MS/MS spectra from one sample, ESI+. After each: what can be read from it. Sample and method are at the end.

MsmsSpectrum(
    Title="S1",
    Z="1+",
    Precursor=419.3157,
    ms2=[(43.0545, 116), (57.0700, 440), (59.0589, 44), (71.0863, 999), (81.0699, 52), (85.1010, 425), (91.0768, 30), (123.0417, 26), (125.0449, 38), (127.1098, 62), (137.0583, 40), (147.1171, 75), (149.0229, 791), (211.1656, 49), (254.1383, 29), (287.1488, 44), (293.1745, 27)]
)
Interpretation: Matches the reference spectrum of Bis(3,5,5-trimethylhexyl) phthalate. Formula C26H42O4, ion [M+H]+, structure CC(C)(C)CC(C)CCOC(=O)c1ccccc1C(=O)OCCC(C)CC(C)(C)C. Could also be Maxacalcitol (C=C1C(=CC=C2CCCC3(C)C2CCC3C(C)OCCC(C)(C)O)CC(O)CC1O). Retention 108.5 min.
Fragment ions: 149.0229 = C8H5O3+ | 85.1010 = C6H13+ | 71.0863 = C5H11+ | 57.0700 = C4H9+ | 43.0545 = C3H7+

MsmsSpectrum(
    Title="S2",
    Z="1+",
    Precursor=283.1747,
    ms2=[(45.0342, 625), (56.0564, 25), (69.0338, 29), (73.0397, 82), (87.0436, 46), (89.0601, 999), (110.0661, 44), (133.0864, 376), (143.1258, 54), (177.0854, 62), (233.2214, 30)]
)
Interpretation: Hexaethylene glycol, OCCOCCOCCOCCOCCOCCO or a close isomer (C12H26O7, [M+H]+). Retention 108.5 min.
Ranked candidates for C12H26O7 [M+H]+: Hexaethylene glycol, OCCOCCOCCOCCOCCOCCO (47%) | none of these (53%)
Fragment ions: 133.0864 = C6H13O3+ (C6H14O4 lost) | 89.0601 = C4H9O2+ (C8H18O5 lost) | 87.0436 = C4H7O2+ (C8H20O5 lost) | 45.0342 = C2H5O+

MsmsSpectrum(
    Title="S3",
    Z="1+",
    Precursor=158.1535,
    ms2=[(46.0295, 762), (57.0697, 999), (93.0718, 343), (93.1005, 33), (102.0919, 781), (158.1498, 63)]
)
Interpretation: Likely formula C9H19NO ([M+H]+, ion C9H20NO+). Retention 108.6 min.
Fragment ions: 102.0919 = C5H12NO+ (C4H8 lost) | 57.0697 = C4H9+ (C5H11NO lost) | 46.0295 = CH4NO+ (C8H16 lost)

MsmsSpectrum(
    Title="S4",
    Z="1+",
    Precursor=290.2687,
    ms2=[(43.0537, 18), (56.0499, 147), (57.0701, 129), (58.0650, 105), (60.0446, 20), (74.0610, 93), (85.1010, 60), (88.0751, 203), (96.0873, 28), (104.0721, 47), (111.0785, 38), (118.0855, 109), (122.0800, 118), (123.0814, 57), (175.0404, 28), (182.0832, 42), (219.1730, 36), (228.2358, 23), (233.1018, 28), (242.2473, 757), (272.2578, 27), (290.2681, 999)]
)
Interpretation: The ion is C16H36NO3+. Retention 108.7 min.
Ranked candidates for C16H35NO3 [M+H]+: N,N-bis(2-hydroxyethyl)dodecan-1-amine oxide, CCCCCCCCCCCC[N+]([O-])(CCO)CCO (52%) | none of these (48%)
Fragment ions: 290.2681 = C16H36NO3+ (precursor) | 242.2473 = C15H32NO+ (CH4O2 lost) | 122.0800 = C4H12NO3+ (C12H24 lost) | 118.0855 = C5H12NO2+ (C11H24O lost) | 88.0751 = C4H10NO+ | 85.1010 = C6H13+ | 74.0610 = C3H8NO+ | 58.0650 = C3H8N+ | 57.0701 = C4H9+ | 56.0499 = C3H6N+

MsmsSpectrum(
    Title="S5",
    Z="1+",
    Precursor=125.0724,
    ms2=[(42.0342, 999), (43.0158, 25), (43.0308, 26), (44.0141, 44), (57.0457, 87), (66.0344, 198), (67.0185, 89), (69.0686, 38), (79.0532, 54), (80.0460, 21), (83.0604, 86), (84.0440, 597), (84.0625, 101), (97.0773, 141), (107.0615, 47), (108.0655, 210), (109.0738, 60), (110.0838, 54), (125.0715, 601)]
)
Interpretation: The ion is C6H9N2O+. Retention 108.8 min.
Fragment ions: 125.0715 = C6H9N2O+ (precursor) | 84.0440 = C4H6NO+ (C2H3N lost) | 83.0604 = C4H7N2+ (C2H2O lost) | 67.0185 = C4H3O+ (C2H6N2 lost) | 66.0344 = C4H4N+ (C2H5NO lost) | 57.0457 = C2H5N2+ (C4H4O lost) | 42.0342 = C2H4N+ (C4H5NO lost)

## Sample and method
Sample origin: Homo sapiens
Instrument: 6545 Q-TOF LC/MS
Run details: dose: 8 uL injection
Title: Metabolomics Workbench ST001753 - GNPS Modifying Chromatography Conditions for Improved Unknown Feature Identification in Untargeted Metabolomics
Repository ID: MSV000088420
